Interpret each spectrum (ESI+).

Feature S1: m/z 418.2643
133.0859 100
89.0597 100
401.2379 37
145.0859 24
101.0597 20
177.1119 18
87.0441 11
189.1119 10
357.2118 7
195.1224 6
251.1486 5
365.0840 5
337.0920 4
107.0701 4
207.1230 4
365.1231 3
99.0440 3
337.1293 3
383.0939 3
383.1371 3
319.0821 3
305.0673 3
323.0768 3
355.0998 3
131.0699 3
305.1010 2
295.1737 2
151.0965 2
Likely formula C17H36O10 ([M+NH4]+, ion C17H40NO10+). Retention time: 3.4 min.
Assigned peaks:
401.2379: C17H37O10+ loss of NH3
357.2118: C15H33O9+ loss of C2H7NO
195.1224: C8H19O5+
189.1119: C9H17O4+
177.1119: C8H17O4+
145.0859: C7H13O3+
133.0859: C6H13O3+
101.0597: C5H9O2+
89.0597: C4H9O2+
87.0441: C4H7O2+

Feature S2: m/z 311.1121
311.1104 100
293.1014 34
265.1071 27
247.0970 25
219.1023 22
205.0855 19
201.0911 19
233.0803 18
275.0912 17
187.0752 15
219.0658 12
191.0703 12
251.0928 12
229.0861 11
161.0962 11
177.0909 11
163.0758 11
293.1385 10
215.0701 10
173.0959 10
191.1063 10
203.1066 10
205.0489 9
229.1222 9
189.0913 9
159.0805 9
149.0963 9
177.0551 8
No confident match or formula. Retention time: 3.6 min.

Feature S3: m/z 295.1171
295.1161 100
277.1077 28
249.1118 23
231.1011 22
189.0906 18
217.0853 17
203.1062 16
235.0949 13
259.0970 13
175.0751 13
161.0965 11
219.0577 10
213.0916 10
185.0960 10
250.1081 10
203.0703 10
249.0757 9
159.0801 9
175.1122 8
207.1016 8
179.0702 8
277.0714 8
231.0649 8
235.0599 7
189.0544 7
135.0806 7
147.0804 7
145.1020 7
Likely formula C15H18O6 ([M+H]+, ion C15H19O6+). Retention time: 3.6 min.
Assigned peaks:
295.1161: precursor
277.1077: C15H17O5+ loss of H2O
259.0970: C15H15O4+ loss of 2 H2O
249.1118: C14H17O4+ loss of CH2O2
249.0757: C13H13O5+ loss of C2H6O
235.0599: C12H11O5+ loss of C3H8O
231.1011: C14H15O3+ loss of CH2O2 + H2O
231.0649: C13H11O4+ loss of C2H8O2
217.0853: C13H13O3+ loss of C2H6O3
213.0916: C14H13O2+ loss of CH6O4
207.1016: C12H15O3+ loss of C3H4O3
203.1062: C13H15O2+ loss of C2H4O4
203.0703: C12H11O3+ loss of C3H8O3
189.0906: C12H13O2+
189.0544: C11H9O3+
185.0960: C13H13O+
179.0702: C10H11O3+
175.1122: C12H15O+
175.0751: C11H11O2+
161.0965: C11H13O+
159.0801: C11H11O+
147.0804: C10H11O+
145.1020: C11H13+
135.0806: C9H11O+
Possible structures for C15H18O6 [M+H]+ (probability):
Merrilactone A, CC12OC3C4(C)C(=O)OCC4(C)C4(CC1O)OC(=O)CC324 10%
none of these 90%

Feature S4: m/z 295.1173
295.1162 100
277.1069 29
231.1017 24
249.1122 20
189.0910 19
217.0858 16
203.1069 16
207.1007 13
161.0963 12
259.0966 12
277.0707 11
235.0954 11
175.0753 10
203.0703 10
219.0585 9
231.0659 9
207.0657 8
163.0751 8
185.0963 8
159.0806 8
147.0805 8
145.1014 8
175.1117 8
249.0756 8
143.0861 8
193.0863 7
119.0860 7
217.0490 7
Likely formula C15H18O6 ([M+H]+, ion C15H19O6+). Retention time: 3.8 min.
Assigned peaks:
295.1162: precursor
277.1069: C15H17O5+ loss of H2O
259.0966: C15H15O4+ loss of 2 H2O
249.1122: C14H17O4+ loss of CH2O2
249.0756: C13H13O5+ loss of C2H6O
231.1017: C14H15O3+ loss of CH2O2 + H2O
231.0659: C13H11O4+ loss of C2H8O2
217.0858: C13H13O3+ loss of C2H6O3
217.0490: C12H9O4+ loss of C3H10O2
207.1007: C12H15O3+ loss of C3H4O3
207.0657: C11H11O4+ loss of C4H8O2
203.1069: C13H15O2+ loss of C2H4O4
203.0703: C12H11O3+ loss of C3H8O3
193.0863: C11H13O3+
189.0910: C12H13O2+
185.0963: C13H13O+
175.1117: C12H15O+
175.0753: C11H11O2+
163.0751: C10H11O2+
161.0963: C11H13O+
159.0806: C11H11O+
147.0805: C10H11O+
145.1014: C11H13+
143.0861: C11H11+
119.0860: C9H11+
Possible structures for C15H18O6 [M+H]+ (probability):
Merrilactone A, CC12OC3C4(C)C(=O)OCC4(C)C4(CC1O)OC(=O)CC324 10%
none of these 90%

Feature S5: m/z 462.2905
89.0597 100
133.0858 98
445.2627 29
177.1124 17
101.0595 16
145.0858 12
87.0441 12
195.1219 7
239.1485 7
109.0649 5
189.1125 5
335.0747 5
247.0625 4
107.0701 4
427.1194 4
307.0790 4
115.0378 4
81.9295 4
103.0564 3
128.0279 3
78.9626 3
Likely formula C19H40O11 ([M+NH4]+, ion C19H44NO11+). Likely class: Glycerolipids. Retention time: 3.8 min.
Assigned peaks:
239.1485: C10H23O6+
195.1219: C8H19O5+
189.1125: C9H17O4+
177.1124: C8H17O4+
145.0858: C7H13O3+
133.0858: C6H13O3+
109.0649: C7H9O+
107.0701: C4H11O3+
101.0595: C5H9O2+
89.0597: C4H9O2+
87.0441: C4H7O2+
Possible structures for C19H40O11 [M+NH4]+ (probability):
OCCOCCOCCOCCOCC(O)COCCOCCOCCOCCO (in silico) 6%
OCCOCCOCCOCCOCCOCC(O)COCCOCCOCCO (in silico) 5%
none of these 89%

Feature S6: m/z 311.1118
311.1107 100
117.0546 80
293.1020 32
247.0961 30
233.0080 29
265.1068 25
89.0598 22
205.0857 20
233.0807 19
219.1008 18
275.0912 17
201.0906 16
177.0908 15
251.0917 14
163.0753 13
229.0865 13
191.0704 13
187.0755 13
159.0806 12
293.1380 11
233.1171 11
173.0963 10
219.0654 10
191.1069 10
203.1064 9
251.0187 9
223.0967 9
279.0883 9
C15H19O7+ fits the precursor and fragments; [M+H]+ of C15H18O7. Structure not assigned. Retention time: 3.8 min.
Assigned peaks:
311.1107: precursor
293.1020: C15H17O6+ loss of H2O
275.0912: C15H15O5+ loss of 2 H2O
265.1068: C14H17O5+ loss of CH2O2
251.0917: C13H15O5+ loss of C2H4O2
247.0961: C14H15O4+ loss of CH2O2 + H2O
233.1171: C14H17O3+ loss of CH2O4
233.0807: C13H13O4+ loss of C2H6O3
229.0865: C14H13O3+ loss of CH6O4
223.0967: C12H15O4+ loss of C3H4O3
219.1008: C13H15O3+ loss of C2H4O4
219.0654: C12H11O4+ loss of C3H8O3
205.0857: C12H13O3+
203.1064: C13H15O2+
201.0906: C13H13O2+
191.1069: C12H15O2+
191.0704: C11H11O3+
187.0755: C12H11O2+
177.0908: C11H13O2+
173.0963: C12H13O+
163.0753: C10H11O2+
159.0806: C11H11O+
117.0546: C5H9O3+
89.0598: C4H9O2+

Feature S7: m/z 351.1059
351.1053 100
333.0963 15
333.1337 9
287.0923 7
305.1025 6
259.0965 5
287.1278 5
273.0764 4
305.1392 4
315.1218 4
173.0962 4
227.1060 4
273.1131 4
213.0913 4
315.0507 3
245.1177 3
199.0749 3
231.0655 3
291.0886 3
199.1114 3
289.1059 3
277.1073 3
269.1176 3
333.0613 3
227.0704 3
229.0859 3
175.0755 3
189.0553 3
Composition C17H19O8+; not identified further. Possibly formed in the source. Retention time: 3.8 min.
Assigned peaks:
351.1053: precursor
333.0963: C17H17O7+ loss of H2O
305.1025: C16H17O6+ loss of CH2O2
287.0923: C16H15O5+ loss of CH2O2 + H2O
277.1073: C15H17O5+ loss of C2H2O3
273.0764: C15H13O5+ loss of C2H6O3
259.0965: C15H15O4+ loss of C2H4O4
245.1177: C15H17O3+
231.0655: C13H11O4+
229.0859: C14H13O3+
227.1060: C15H15O2+
227.0704: C14H11O3+
213.0913: C14H13O2+
199.1114: C14H15O+
199.0749: C13H11O2+
189.0553: C11H9O3+
175.0755: C11H11O2+
173.0962: C12H13O+

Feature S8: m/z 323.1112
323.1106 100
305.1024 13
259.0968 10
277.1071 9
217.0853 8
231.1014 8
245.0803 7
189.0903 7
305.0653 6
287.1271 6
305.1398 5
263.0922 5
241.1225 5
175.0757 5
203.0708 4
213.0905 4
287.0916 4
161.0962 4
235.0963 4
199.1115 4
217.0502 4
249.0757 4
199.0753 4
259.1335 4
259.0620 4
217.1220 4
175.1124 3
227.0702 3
Composition C16H19O7+; not identified further. Possibly formed in the source. Retention time: 3.9 min.
Assigned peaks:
323.1106: precursor
305.1024: C16H17O6+ loss of H2O
287.0916: C16H15O5+ loss of 2 H2O
277.1071: C15H17O5+ loss of CH2O2
263.0922: C14H15O5+ loss of C2H4O2
259.0968: C15H15O4+ loss of CH2O2 + H2O
249.0757: C13H13O5+ loss of C3H6O2
245.0803: C14H13O4+ loss of C2H6O3
235.0963: C13H15O4+ loss of C3H4O3
231.1014: C14H15O3+ loss of C2H4O4
227.0702: C14H11O3+ loss of C2H8O4
217.1220: C14H17O2+
217.0853: C13H13O3+
217.0502: C12H9O4+
213.0905: C14H13O2+
203.0708: C12H11O3+
199.1115: C14H15O+
199.0753: C13H11O2+
189.0903: C12H13O2+
175.1124: C12H15O+
175.0757: C11H11O2+
161.0962: C11H13O+

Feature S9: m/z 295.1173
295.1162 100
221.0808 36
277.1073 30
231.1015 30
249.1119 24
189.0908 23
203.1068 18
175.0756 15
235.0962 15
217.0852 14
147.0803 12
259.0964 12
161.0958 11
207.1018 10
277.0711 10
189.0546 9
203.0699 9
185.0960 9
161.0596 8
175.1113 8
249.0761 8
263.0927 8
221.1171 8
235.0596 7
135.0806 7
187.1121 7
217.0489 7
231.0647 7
Likely formula C15H18O6 ([M+H]+, ion C15H19O6+). Retention time: 3.9 min.
Assigned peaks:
295.1162: precursor
277.1073: C15H17O5+ loss of H2O
259.0964: C15H15O4+ loss of 2 H2O
249.1119: C14H17O4+ loss of CH2O2
249.0761: C13H13O5+ loss of C2H6O
235.0962: C13H15O4+ loss of C2H4O2
235.0596: C12H11O5+ loss of C3H8O
231.1015: C14H15O3+ loss of CH2O2 + H2O
231.0647: C13H11O4+ loss of C2H8O2
221.1171: C13H17O3+ loss of C2H2O3
221.0808: C12H13O4+ loss of C3H6O2
217.0852: C13H13O3+ loss of C2H6O3
217.0489: C12H9O4+ loss of C3H10O2
207.1018: C12H15O3+ loss of C3H4O3
203.1068: C13H15O2+ loss of C2H4O4
203.0699: C12H11O3+ loss of C3H8O3
189.0908: C12H13O2+
189.0546: C11H9O3+
187.1121: C13H15O+
185.0960: C13H13O+
175.1113: C12H15O+
175.0756: C11H11O2+
161.0958: C11H13O+
161.0596: C10H9O2+
147.0803: C10H11O+
135.0806: C9H11O+
Possible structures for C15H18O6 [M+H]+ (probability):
Merrilactone A, CC12OC3C4(C)C(=O)OCC4(C)C4(CC1O)OC(=O)CC324 10%
none of these 90%

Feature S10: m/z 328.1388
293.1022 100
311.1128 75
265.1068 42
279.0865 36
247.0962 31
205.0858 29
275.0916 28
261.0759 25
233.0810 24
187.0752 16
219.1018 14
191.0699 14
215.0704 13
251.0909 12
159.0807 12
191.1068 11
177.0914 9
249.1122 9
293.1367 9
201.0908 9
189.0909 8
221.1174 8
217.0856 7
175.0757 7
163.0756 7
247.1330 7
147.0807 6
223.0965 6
Likely formula C15H18O7 ([M+NH4]+, ion C15H22NO7+). Retention time: 3.9 min.
Assigned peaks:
311.1128: C15H19O7+ loss of NH3
293.1022: C15H17O6+ loss of H2O + NH3
279.0865: C14H15O6+ loss of CH7NO
275.0916: C15H15O5+ loss of 2 H2O + NH3
265.1068: C14H17O5+ loss of CH5NO2
261.0759: C14H13O5+ loss of CH9NO2
251.0909: C13H15O5+ loss of C2H7NO2
249.1122: C14H17O4+ loss of CH5NO3
247.0962: C14H15O4+ loss of CH7NO3
233.0810: C13H13O4+ loss of C2H9NO3
223.0965: C12H15O4+
221.1174: C13H17O3+
219.1018: C13H15O3+
217.0856: C13H13O3+
215.0704: C13H11O3+
205.0858: C12H13O3+
201.0908: C13H13O2+
191.1068: C12H15O2+
191.0699: C11H11O3+
189.0909: C12H13O2+
187.0752: C12H11O2+
177.0914: C11H13O2+
175.0757: C11H11O2+
163.0756: C10H11O2+
159.0807: C11H11O+
147.0807: C10H11O+

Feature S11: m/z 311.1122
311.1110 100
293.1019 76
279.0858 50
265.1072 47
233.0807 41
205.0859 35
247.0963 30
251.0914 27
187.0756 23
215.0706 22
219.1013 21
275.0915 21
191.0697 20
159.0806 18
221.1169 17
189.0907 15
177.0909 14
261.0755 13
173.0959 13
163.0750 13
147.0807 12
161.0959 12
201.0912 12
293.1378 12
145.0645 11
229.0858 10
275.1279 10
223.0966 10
Composition C15H19O7+; not identified further. Retention time: 3.9 min.
Assigned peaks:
311.1110: precursor
293.1019: C15H17O6+ loss of H2O
279.0858: C14H15O6+ loss of CH4O
275.0915: C15H15O5+ loss of 2 H2O
265.1072: C14H17O5+ loss of CH2O2
261.0755: C14H13O5+ loss of CH6O2
251.0914: C13H15O5+ loss of C2H4O2
247.0963: C14H15O4+ loss of CH2O2 + H2O
233.0807: C13H13O4+ loss of C2H6O3
229.0858: C14H13O3+ loss of CH6O4
223.0966: C12H15O4+ loss of C3H4O3
221.1169: C13H17O3+ loss of C2H2O4
219.1013: C13H15O3+ loss of C2H4O4
215.0706: C13H11O3+ loss of C2H8O4
205.0859: C12H13O3+
201.0912: C13H13O2+
191.0697: C11H11O3+
189.0907: C12H13O2+
187.0756: C12H11O2+
177.0909: C11H13O2+
173.0959: C12H13O+
163.0750: C10H11O2+
161.0959: C11H13O+
159.0806: C11H11O+
147.0807: C10H11O+
145.0645: C10H9O+

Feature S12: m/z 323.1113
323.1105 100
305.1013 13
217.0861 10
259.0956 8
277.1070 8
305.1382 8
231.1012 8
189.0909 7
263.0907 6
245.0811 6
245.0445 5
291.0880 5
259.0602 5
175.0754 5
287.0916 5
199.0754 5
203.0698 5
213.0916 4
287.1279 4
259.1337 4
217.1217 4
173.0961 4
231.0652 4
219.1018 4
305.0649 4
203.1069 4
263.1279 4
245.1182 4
Composition C16H19O7+; not identified further. Possibly formed in the source. Retention time: 4.0 min.
Assigned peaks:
323.1105: precursor
305.1013: C16H17O6+ loss of H2O
287.0916: C16H15O5+ loss of 2 H2O
277.1070: C15H17O5+ loss of CH2O2
263.0907: C14H15O5+ loss of C2H4O2
259.0956: C15H15O4+ loss of CH2O2 + H2O
259.0602: C14H11O5+ loss of C2H8O2
245.0811: C14H13O4+ loss of C2H6O3
245.0445: C13H9O5+ loss of C3H10O2
231.1012: C14H15O3+ loss of C2H4O4
231.0652: C13H11O4+ loss of C3H8O3
219.1018: C13H15O3+
217.1217: C14H17O2+
217.0861: C13H13O3+
213.0916: C14H13O2+
203.1069: C13H15O2+
203.0698: C12H11O3+
199.0754: C13H11O2+
189.0909: C12H13O2+
175.0754: C11H11O2+
173.0961: C12H13O+

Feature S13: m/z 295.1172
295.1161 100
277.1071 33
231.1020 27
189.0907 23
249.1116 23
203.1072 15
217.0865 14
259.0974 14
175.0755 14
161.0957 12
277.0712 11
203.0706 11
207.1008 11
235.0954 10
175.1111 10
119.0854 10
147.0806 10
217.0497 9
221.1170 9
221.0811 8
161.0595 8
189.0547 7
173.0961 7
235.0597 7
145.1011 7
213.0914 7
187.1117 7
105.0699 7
Composition C15H19O6+; not identified further. Retention time: 4.0 min.
Assigned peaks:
295.1161: precursor
277.1071: C15H17O5+ loss of H2O
249.1116: C14H17O4+ loss of CH2O2
235.0954: C13H15O4+ loss of C2H4O2
235.0597: C12H11O5+ loss of C3H8O
231.1020: C14H15O3+ loss of CH2O2 + H2O
221.1170: C13H17O3+ loss of C2H2O3
221.0811: C12H13O4+ loss of C3H6O2
217.0865: C13H13O3+ loss of C2H6O3
217.0497: C12H9O4+ loss of C3H10O2
213.0914: C14H13O2+ loss of CH6O4
207.1008: C12H15O3+ loss of C3H4O3
203.1072: C13H15O2+ loss of C2H4O4
203.0706: C12H11O3+ loss of C3H8O3
189.0907: C12H13O2+
189.0547: C11H9O3+
187.1117: C13H15O+
175.1111: C12H15O+
175.0755: C11H11O2+
173.0961: C12H13O+
161.0957: C11H13O+
161.0595: C10H9O2+
147.0806: C10H11O+
145.1011: C11H13+
119.0854: C9H11+
105.0699: C8H9+

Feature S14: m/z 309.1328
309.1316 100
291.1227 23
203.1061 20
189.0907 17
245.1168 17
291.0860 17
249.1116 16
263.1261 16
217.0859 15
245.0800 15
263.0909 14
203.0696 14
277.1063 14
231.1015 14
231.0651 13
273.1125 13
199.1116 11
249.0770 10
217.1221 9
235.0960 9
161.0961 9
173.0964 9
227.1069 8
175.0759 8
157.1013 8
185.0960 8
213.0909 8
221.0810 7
Composition C16H21O6+; not identified further. Retention time: 4.0 min.
Assigned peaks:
309.1316: precursor
291.1227: C16H19O5+ loss of H2O
277.1063: C15H17O5+ loss of CH4O
273.1125: C16H17O4+ loss of 2 H2O
263.0909: C14H15O5+ loss of C2H6O
249.1116: C14H17O4+ loss of C2H4O2
245.1168: C15H17O3+ loss of CH2O2 + H2O
245.0800: C14H13O4+ loss of C2H8O2
235.0960: C13H15O4+ loss of C3H6O2
231.1015: C14H15O3+ loss of C2H6O3
231.0651: C13H11O4+ loss of C3H10O2
227.1069: C15H15O2+ loss of CH6O4
221.0810: C12H13O4+ loss of C4H8O2
217.1221: C14H17O2+ loss of C2H4O4
217.0859: C13H13O3+ loss of C3H8O3
213.0909: C14H13O2+ loss of C2H8O4
203.1061: C13H15O2+
203.0696: C12H11O3+
199.1116: C14H15O+
189.0907: C12H13O2+
185.0960: C13H13O+
175.0759: C11H11O2+
173.0964: C12H13O+
161.0961: C11H13O+
157.1013: C12H13+

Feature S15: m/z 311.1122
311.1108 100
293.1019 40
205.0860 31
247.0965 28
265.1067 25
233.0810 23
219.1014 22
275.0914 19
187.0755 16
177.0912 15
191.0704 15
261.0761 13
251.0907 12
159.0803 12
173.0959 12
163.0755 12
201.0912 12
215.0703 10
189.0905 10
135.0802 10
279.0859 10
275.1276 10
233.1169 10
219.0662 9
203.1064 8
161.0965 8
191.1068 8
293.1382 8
Composition C15H19O7+; not identified further. Retention time: 4.0 min.
Assigned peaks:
311.1108: precursor
293.1019: C15H17O6+ loss of H2O
279.0859: C14H15O6+ loss of CH4O
275.0914: C15H15O5+ loss of 2 H2O
265.1067: C14H17O5+ loss of CH2O2
261.0761: C14H13O5+ loss of CH6O2
251.0907: C13H15O5+ loss of C2H4O2
247.0965: C14H15O4+ loss of CH2O2 + H2O
233.1169: C14H17O3+ loss of CH2O4
233.0810: C13H13O4+ loss of C2H6O3
219.1014: C13H15O3+ loss of C2H4O4
215.0703: C13H11O3+ loss of C2H8O4
205.0860: C12H13O3+
203.1064: C13H15O2+
201.0912: C13H13O2+
191.1068: C12H15O2+
191.0704: C11H11O3+
189.0905: C12H13O2+
187.0755: C12H11O2+
177.0912: C11H13O2+
173.0959: C12H13O+
163.0755: C10H11O2+
161.0965: C11H13O+
159.0803: C11H11O+
135.0802: C9H11O+

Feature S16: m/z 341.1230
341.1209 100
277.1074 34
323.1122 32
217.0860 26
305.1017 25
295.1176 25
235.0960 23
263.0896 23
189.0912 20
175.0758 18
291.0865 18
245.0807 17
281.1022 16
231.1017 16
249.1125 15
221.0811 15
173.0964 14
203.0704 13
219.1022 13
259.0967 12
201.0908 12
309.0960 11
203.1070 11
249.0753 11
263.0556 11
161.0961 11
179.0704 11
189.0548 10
Unassigned. Retention time: 4.0 min.

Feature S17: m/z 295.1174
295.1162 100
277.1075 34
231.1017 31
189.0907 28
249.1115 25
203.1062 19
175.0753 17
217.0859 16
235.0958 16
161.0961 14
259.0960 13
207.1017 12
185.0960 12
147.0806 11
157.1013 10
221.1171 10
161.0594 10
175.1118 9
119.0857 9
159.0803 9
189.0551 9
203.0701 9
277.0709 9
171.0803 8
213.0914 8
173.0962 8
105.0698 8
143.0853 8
Composition C15H19O6+; not identified further. Retention time: 4.1 min.
Assigned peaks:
295.1162: precursor
277.1075: C15H17O5+ loss of H2O
259.0960: C15H15O4+ loss of 2 H2O
249.1115: C14H17O4+ loss of CH2O2
235.0958: C13H15O4+ loss of C2H4O2
231.1017: C14H15O3+ loss of CH2O2 + H2O
221.1171: C13H17O3+ loss of C2H2O3
217.0859: C13H13O3+ loss of C2H6O3
213.0914: C14H13O2+ loss of CH6O4
207.1017: C12H15O3+ loss of C3H4O3
203.1062: C13H15O2+ loss of C2H4O4
203.0701: C12H11O3+ loss of C3H8O3
189.0907: C12H13O2+
189.0551: C11H9O3+
185.0960: C13H13O+
175.1118: C12H15O+
175.0753: C11H11O2+
173.0962: C12H13O+
171.0803: C12H11O+
161.0961: C11H13O+
161.0594: C10H9O2+
159.0803: C11H11O+
157.1013: C12H13+
147.0806: C10H11O+
143.0853: C11H11+
119.0857: C9H11+
105.0698: C8H9+

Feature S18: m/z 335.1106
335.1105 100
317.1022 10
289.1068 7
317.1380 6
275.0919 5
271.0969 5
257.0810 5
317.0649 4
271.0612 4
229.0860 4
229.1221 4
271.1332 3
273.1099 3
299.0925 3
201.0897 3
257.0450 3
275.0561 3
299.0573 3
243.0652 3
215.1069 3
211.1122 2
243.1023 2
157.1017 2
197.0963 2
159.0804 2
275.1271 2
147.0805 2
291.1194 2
Not annotated. Retention time: 4.1 min.

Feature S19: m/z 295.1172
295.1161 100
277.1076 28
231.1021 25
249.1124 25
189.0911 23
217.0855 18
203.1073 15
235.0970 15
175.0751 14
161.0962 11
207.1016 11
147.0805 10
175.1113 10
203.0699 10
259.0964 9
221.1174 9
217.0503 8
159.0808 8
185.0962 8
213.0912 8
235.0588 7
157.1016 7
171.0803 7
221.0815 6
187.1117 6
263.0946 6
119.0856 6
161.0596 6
Composition C15H19O6+; not identified further. Retention time: 4.2 min.
Assigned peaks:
295.1161: precursor
277.1076: C15H17O5+ loss of H2O
259.0964: C15H15O4+ loss of 2 H2O
249.1124: C14H17O4+ loss of CH2O2
235.0970: C13H15O4+ loss of C2H4O2
231.1021: C14H15O3+ loss of CH2O2 + H2O
221.1174: C13H17O3+ loss of C2H2O3
221.0815: C12H13O4+ loss of C3H6O2
217.0855: C13H13O3+ loss of C2H6O3
217.0503: C12H9O4+ loss of C3H10O2
213.0912: C14H13O2+ loss of CH6O4
207.1016: C12H15O3+ loss of C3H4O3
203.1073: C13H15O2+ loss of C2H4O4
203.0699: C12H11O3+ loss of C3H8O3
189.0911: C12H13O2+
187.1117: C13H15O+
185.0962: C13H13O+
175.1113: C12H15O+
175.0751: C11H11O2+
171.0803: C12H11O+
161.0962: C11H13O+
161.0596: C10H9O2+
159.0808: C11H11O+
157.1016: C12H13+
147.0805: C10H11O+
119.0856: C9H11+

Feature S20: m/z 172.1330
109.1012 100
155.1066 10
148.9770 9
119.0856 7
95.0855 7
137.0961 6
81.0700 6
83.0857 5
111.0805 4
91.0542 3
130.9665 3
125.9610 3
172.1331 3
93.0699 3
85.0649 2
Likely formula C9H14O2 ([M+NH4]+, ion C9H18NO2+). Retention time: 4.3 min.
Assigned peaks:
172.1331: precursor
155.1066: C9H15O2+ loss of NH3
137.0961: C9H13O+ loss of H2O + NH3
119.0856: C9H11+ loss of 2 H2O + NH3
111.0805: C7H11O+ loss of C2H7NO
109.1012: C8H13+ loss of CH5NO2
95.0855: C7H11+ loss of C2H7NO2
83.0857: C6H11+ loss of C3H7NO2
81.0700: C6H9+ loss of C3H9NO2

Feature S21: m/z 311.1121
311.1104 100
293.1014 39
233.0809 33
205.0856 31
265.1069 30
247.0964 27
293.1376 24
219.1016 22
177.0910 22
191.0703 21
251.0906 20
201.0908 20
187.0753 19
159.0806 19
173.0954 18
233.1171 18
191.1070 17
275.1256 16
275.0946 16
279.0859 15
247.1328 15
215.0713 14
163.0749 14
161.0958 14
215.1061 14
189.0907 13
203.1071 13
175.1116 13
Unassigned. Retention time: 4.3 min.

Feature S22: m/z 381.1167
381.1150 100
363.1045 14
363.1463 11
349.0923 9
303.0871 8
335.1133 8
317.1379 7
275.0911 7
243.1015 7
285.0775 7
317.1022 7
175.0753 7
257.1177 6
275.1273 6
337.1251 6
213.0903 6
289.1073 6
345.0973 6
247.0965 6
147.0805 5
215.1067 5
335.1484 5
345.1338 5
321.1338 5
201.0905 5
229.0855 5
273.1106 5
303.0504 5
Not annotated. Retention time: 4.3 min.

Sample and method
Source given for the study: environmental samples
Mass spectrometer: Q Exactive
Material: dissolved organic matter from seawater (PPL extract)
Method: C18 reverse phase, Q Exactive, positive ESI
Extract: solid phase extraction (PPL), methanol
Project: Lab ETNP 2017 and 2018
Repository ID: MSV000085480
